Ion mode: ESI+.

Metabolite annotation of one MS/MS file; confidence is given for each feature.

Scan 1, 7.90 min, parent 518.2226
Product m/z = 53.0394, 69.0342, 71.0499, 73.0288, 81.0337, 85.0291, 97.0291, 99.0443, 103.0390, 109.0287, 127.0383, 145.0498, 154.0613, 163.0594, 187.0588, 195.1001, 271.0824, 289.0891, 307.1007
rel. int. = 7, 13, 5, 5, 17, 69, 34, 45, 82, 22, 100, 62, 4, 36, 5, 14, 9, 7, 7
ion = C4H5+, C4H5O+, C4H7O+, C3H5O2+, C5H5O+, C4H5O2+, C5H5O2+, C5H7O2+, C4H7O3+, C6H5O2+, C6H7O3+, C6H9O4+, -, C6H11O5+, -, -, C12H15O7+, -, -
ID: C23H36NO12+; most likely C23H32O12 as [M+NH4]+. No structure assigned. Likely class: Saccharolipids.
Ranked candidates for C23H32O12 [M+NH4]+: C=CCc1cc(OC)c(OC2OC(COC(=O)CC(C)(O)CC(=O)O)C(O)C(O)C2O)c(OC)c1 (in silico) 0.22; not listed 0.78

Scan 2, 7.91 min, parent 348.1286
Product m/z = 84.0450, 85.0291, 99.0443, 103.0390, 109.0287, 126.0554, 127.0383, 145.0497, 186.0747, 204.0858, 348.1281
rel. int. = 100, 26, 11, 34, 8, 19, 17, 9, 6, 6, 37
ion = C4H6NO+, C4H5O2+, C5H7O2+, C4H7O3+, C6H5O2+, C6H8NO2+, C6H7O3+, C6H9O4+, -, -, precursor
ID: The ion is C14H22NO9+. Likely class: Organooxygen compounds.

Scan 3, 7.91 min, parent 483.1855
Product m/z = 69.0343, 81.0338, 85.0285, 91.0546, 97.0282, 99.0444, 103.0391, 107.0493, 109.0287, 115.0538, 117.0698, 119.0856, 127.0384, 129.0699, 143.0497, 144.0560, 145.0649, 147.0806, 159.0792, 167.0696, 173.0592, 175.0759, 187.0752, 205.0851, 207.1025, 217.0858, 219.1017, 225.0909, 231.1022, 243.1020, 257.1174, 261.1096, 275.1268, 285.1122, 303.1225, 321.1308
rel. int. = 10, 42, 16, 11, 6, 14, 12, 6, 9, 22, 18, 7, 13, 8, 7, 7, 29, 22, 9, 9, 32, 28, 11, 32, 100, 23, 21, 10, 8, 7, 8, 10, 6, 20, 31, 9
ion = C4H5O+, C5H5O+, C4H5O2+, C7H7+, C5H5O2+, C5H7O2+, C4H7O3+, C7H7O+, C6H5O2+, C9H7+, C9H9+, C9H11+, C6H7O3+, C10H9+, C10H7O+, -, C10H9O+, C10H11O+, -, C9H11O3+, C11H9O2+, C11H11O2+, C12H11O2+, -, C12H15O3+, C13H13O3+, C13H15O3+, C15H13O2+, C14H15O3+, C15H15O3+, C16H17O3+, -, -, C17H17O4+ loss of C6H14O7, C17H19O5+ loss of C6H12O6, -
ID: C23H31O11+ fits the precursor and fragments; [M+H]+ of C23H30O11. Structure not assigned.

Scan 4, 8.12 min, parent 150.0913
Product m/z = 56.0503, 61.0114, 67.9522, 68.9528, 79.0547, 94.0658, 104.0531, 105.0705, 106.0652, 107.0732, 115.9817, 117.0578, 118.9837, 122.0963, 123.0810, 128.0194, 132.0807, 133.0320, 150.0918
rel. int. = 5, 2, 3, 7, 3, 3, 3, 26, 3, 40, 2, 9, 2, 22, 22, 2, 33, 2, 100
ion = C3H6N+ loss of C6H6O, -, -, -, C6H7+ loss of C3H5NO, C6H8N+ loss of C3H4O, -, C8H9+ loss of CH3NO, C7H8N+ loss of C2H4O, C7H9N+•, -, C8H7N+•, -, C8H12N+ loss of CO, C8H11O+ loss of HCN, -, C9H10N+ loss of H2O, -, precursor
ID: C9H12NO+; most likely C9H11NO as [M+H]+. No structure assigned. Likely class: Benzene and substituted derivatives.
Ranked candidates for C9H11NO [M+H]+: N-(2,6-dimethylphenyl)formamide, Cc1cccc(C)c1NC=O 0.07; N-(2,4-Dimethylphenyl)formamide, Cc1ccc(NC=O)c(C)c1 0.07; not listed 0.86

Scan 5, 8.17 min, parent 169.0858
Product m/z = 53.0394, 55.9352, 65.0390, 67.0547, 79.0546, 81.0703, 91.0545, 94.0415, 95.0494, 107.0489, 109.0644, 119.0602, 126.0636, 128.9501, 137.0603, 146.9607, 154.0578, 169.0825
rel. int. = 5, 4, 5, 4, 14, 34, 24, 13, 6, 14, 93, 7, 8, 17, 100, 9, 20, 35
ion = C4H5+ loss of C5H8O3, -, C5H5+ loss of C4H8O3, C5H7+ loss of C4H6O3, C6H7+ loss of C3H6O3, C6H9+ loss of C3H4O3, C7H7+ loss of C2H6O3, C6H6O+•, C6H7O+ loss of C3H6O2, C7H7O+ loss of C2H6O2, C7H9O+ loss of C2H4O2, -, -, -, C8H9O2+ loss of CH4O, -, -, -
ID: C9H13O3+; most likely C9H12O3 as [M+H]+. No structure assigned.

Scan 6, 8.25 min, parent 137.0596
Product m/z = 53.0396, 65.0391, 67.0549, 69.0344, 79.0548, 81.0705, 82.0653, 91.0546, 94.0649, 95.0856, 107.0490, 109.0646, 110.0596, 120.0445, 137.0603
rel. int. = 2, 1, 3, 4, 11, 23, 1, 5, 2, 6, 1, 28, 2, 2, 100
ion = C4H5+ loss of C4H4O2, C5H5+ loss of C3H4O2, C5H7+ loss of C3H2O2, C4H5O+ loss of C4H4O, C6H7+ loss of C2H2O2, C6H9+ loss of C2O2, -, C7H7+ loss of CH2O2, -, -, C7H7O+ loss of CH2O, C7H9O+ loss of CO, -, -, precursor
ID: The ion is C8H9O2+.

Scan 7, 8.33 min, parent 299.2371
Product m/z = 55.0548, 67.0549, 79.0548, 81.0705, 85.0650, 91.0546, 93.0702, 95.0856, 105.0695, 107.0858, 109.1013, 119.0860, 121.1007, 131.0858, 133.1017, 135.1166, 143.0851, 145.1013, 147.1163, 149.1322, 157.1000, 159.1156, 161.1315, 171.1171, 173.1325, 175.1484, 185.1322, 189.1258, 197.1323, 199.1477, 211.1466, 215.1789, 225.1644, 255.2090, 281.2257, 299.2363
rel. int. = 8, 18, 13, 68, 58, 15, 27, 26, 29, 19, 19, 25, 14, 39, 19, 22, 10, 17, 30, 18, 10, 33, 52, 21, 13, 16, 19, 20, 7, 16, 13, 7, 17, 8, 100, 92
ion = C4H7+, C5H7+, C6H7+, C6H9+, C5H9O+, C7H7+, C7H9+, C7H11+, C8H9+ loss of C13H22O, C8H11+ loss of C13H20O, C8H13+ loss of C13H18O, C9H11+ loss of C12H20O, C9H13+ loss of C12H18O, C10H11+ loss of C11H20O, C10H13+ loss of C11H18O, C10H15+ loss of C11H16O, C11H11+ loss of C10H20O, C11H13+ loss of C10H18O, C11H15+ loss of C10H16O, C11H17+ loss of C10H14O, -, -, -, C13H15+ loss of C8H16O, C13H17+ loss of C8H14O, C13H19+ loss of C8H12O, C14H17+ loss of C7H14O, -, C15H17+ loss of C6H14O, C15H19+ loss of C6H12O, -, C16H23+ loss of C5H8O, C17H21+ loss of C4H10O, -, C21H29+ loss of H2O, precursor
ID: The ion is C21H31O+. Likely class: Steroids and steroid derivatives.

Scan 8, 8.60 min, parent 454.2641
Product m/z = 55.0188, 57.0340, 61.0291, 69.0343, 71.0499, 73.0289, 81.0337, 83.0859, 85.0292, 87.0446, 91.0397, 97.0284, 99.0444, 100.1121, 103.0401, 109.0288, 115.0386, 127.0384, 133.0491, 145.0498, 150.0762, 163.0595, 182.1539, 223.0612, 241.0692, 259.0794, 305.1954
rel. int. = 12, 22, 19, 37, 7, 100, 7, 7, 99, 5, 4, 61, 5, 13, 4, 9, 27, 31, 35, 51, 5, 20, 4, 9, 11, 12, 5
ion = C3H3O+, C3H5O+, C2H5O2+, C4H5O+, C4H7O+, C3H5O2+, C5H5O+, C6H11+, C4H5O2+, C4H7O2+, C3H7O3+, C5H5O2+, C5H7O2+, -, C4H7O3+, C6H5O2+, C5H7O3+, C6H7O3+, C5H9O4+, C6H9O4+, C5H12NO4+, C6H11O5+, C11H20NO+, C11H11O5+, -, -, C15H29O6+ loss of C5H11NO4
ID: The ion is C20H40NO10+. Likely class: Fatty Acyls.

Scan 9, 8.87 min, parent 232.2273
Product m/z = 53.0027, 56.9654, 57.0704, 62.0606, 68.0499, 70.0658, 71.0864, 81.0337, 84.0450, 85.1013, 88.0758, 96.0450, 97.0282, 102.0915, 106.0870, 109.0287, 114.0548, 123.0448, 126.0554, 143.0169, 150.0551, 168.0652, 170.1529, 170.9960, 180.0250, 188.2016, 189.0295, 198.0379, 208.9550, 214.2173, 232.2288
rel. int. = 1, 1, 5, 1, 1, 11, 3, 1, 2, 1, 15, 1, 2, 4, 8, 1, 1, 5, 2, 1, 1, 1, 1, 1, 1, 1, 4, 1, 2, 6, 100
ion = -, -, C4H9+ loss of C9H21NO2, C2H8NO+ loss of C11H22O, C4H6N+ loss of C9H24O2, C4H8N+ loss of C9H22O2, C5H11+ loss of C8H19NO2, -, -, C6H13+ loss of C7H17NO2, C4H10NO+ loss of C9H20O, -, -, C5H12NO+ loss of C8H18O, C4H12NO2+ loss of C9H18, -, -, -, -, -, -, -, -, -, -, C11H26NO+ loss of C2H4O, -, -, -, C13H28NO+ loss of H2O, precursor
ID: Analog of Lauryldiethanolamine (CCCCCCCCCCCCN(CCO)CCO); mass difference -42.0470, -C3H6. Formula C13H29NO2, [M+H]+. The link is tentative.

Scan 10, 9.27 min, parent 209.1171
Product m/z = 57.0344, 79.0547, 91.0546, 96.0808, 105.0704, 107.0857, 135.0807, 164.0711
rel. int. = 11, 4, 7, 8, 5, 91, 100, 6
ion = C3H5O+ loss of C9H12O2, C6H7+ loss of C6H10O3, C7H7+ loss of C5H10O3, -, C8H9+ loss of C4H8O3, C8H11+ loss of C4H6O3, C9H11O+ loss of C3H6O2, -
ID: The ion is C12H17O3+.

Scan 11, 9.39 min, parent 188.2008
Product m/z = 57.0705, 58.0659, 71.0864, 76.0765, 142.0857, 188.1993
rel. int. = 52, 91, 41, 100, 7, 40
ion = C4H9+ loss of C7H17NO, C3H8N+ loss of C8H18O, C5H11+ loss of C6H15NO, C3H10NO+ loss of C8H16, -, precursor
ID: C11H26NO+; most likely C11H25NO as [M+H]+. No structure assigned. Likely class: Organonitrogen compounds.

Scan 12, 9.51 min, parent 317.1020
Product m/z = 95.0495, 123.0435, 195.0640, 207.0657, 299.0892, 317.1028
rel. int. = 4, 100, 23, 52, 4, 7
ion = C6H7O+, C7H7O2+ loss of C10H10O4, -, C11H11O4+ loss of C6H6O2, -, precursor
ID: C17H17O6+; most likely C17H16O6 as [M+H]+. No structure assigned.

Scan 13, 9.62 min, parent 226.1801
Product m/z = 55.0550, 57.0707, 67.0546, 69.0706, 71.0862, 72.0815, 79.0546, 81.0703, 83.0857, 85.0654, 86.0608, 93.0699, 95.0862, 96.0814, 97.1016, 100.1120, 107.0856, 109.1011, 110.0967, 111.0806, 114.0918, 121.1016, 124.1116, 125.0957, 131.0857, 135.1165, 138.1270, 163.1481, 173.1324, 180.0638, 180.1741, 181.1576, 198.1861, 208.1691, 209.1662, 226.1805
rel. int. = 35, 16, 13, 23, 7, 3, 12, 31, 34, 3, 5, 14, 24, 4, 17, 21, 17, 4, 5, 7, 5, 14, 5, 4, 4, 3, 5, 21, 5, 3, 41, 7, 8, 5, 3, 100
ion = C4H7+ loss of C9H17NO2, C4H9+ loss of C9H15NO2, C5H7+ loss of C8H17NO2, C5H9+ loss of C8H15NO2, C5H11+ loss of C8H13NO2, C4H10N+ loss of C9H14O2, C6H7+ loss of C7H17NO2, C6H9+ loss of C7H15NO2, C6H11+ loss of C7H13NO2, C5H9O+ loss of C8H15NO, C4H8NO+ loss of C9H16O, C7H9+ loss of C6H15NO2, C7H11+ loss of C6H13NO2, C6H10N+ loss of C7H14O2, C7H13+ loss of C6H11NO2, C6H14N+ loss of C7H10O2, C8H11+ loss of C5H13NO2, C8H13+ loss of C5H11NO2, C7H12N+ loss of C6H12O2, C7H11O+ loss of C6H13NO, C6H12NO+ loss of C7H12O, C9H13+ loss of C4H11NO2, C8H14N+ loss of C5H10O2, C8H13O+ loss of C5H11NO, C10H11+ loss of C3H13NO2, C10H15+ loss of C3H9NO2, C9H16N+ loss of C4H8O2, C12H19+ loss of CH5NO2, C13H17+ loss of 2 H2O + NH3, -, C12H22N+ loss of CH2O2, -, C12H24NO+ loss of CO, C13H22NO+ loss of H2O, -, precursor
ID: The ion is C13H24NO2+.

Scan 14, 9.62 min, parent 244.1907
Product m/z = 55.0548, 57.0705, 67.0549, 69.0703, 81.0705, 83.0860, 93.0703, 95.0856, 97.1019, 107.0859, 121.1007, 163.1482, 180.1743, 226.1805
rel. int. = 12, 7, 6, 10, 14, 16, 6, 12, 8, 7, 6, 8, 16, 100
ion = C4H7+ loss of C9H19NO3, C4H9+ loss of C9H17NO3, C5H7+ loss of C8H19NO3, C5H9+ loss of C8H17NO3, C6H9+ loss of C7H17NO3, C6H11+ loss of C7H15NO3, C7H9+ loss of C6H17NO3, C7H11+ loss of C6H15NO3, C7H13+ loss of C6H13NO3, C8H11+ loss of C5H15NO3, C9H13+ loss of C4H13NO3, C12H19+ loss of CH7NO3, C12H22N+ loss of CH2O2 + H2O, C13H24NO2+ loss of H2O
ID: C13H26NO3+; most likely C13H25NO3 as [M+H]+. No structure assigned. Likely class: Fatty Acyls.
Ranked candidates for C13H25NO3 [M+H]+: 13-amino-13-oxotridecanoic acid, NC(=O)CCCCCCCCCCCC(=O)O (in silico) 0.21; not listed 0.79

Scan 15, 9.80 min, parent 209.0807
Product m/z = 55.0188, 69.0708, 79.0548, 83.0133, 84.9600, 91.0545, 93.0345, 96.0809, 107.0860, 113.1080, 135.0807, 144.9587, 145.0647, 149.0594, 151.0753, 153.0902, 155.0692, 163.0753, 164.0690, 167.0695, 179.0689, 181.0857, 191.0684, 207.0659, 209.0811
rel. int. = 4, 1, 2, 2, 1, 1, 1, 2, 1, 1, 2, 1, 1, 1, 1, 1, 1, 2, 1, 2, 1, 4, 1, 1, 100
ion = C3H3O+ loss of C8H10O3, C5H9+ loss of C6H4O4, C6H7+ loss of C5H6O4, C4H3O2+ loss of C7H10O2, -, C7H7+ loss of C4H6O4, C6H5O+ loss of C5H8O3, -, C8H11+ loss of C3H2O4, -, C9H11O+ loss of C2H2O3, -, C10H9O+ loss of CH2O2 + H2O, C9H9O2+ loss of C2H4O2, C9H11O2+ loss of C2H2O2, C9H13O2+ loss of C2O2, -, C10H11O2+ loss of CH2O2, -, C9H11O3+ loss of C2H2O, -, C10H13O3+ loss of CO, -, -, precursor
ID: The ion is C11H13O4+.

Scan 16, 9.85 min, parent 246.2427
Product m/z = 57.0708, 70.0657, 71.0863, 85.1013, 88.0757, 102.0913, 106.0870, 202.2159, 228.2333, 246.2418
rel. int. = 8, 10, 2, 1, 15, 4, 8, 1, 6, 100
ion = C4H9+ loss of C10H23NO2, -, C5H11+ loss of C9H21NO2, C6H13+ loss of C8H19NO2, -, -, -, C12H28NO+ loss of C2H4O, C14H30NO+ loss of H2O, precursor
ID: The ion is C14H32NO2+.

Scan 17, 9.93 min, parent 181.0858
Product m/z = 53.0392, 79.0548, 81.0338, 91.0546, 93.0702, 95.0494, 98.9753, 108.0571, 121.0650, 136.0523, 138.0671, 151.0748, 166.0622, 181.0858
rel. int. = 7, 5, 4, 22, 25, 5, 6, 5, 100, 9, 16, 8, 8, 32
ion = C4H5+ loss of C6H8O3, C6H7+ loss of C4H6O3, C5H5O+ loss of C5H8O2, C7H7+ loss of C3H6O3, C7H9+ loss of C3H4O3, C6H7O+ loss of C4H6O2, -, -, C8H9O+ loss of C2H4O2, -, C8H10O2+•, C9H11O2+ loss of CH2O, -, precursor
ID: The ion is C10H13O3+.

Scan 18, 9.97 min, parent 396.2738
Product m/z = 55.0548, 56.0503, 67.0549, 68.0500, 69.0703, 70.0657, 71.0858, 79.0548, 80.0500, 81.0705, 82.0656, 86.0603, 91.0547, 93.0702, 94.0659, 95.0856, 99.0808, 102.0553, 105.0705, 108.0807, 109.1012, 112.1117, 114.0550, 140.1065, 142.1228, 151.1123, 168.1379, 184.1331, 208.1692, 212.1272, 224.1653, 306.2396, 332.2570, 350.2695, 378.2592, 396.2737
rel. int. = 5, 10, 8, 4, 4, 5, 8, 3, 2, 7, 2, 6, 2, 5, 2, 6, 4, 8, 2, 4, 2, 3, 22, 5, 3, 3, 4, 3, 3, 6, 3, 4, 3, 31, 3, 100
ion = C4H7+, C3H6N+, C5H7+, C4H6N+, C5H9+, C4H8N+, C5H11+, C6H7+, C5H6N+, C6H9+, C5H8N+, C4H8NO+, C7H7+, C7H9+, C6H8N+, C7H11+, C6H11O+, C4H8NO2+, C8H9+, C7H10N+, C8H13+, C7H14N+, C5H8NO2+, C8H14NO+, C8H16NO+, C10H15O+, C10H18NO+, C10H18NO2+, C13H22NO+ loss of C9H16O4, -, C13H22NO2+ loss of C9H16O3, -, -, C21H36NO3+ loss of CH2O2, -, precursor
ID: The ion is C22H38NO5+.
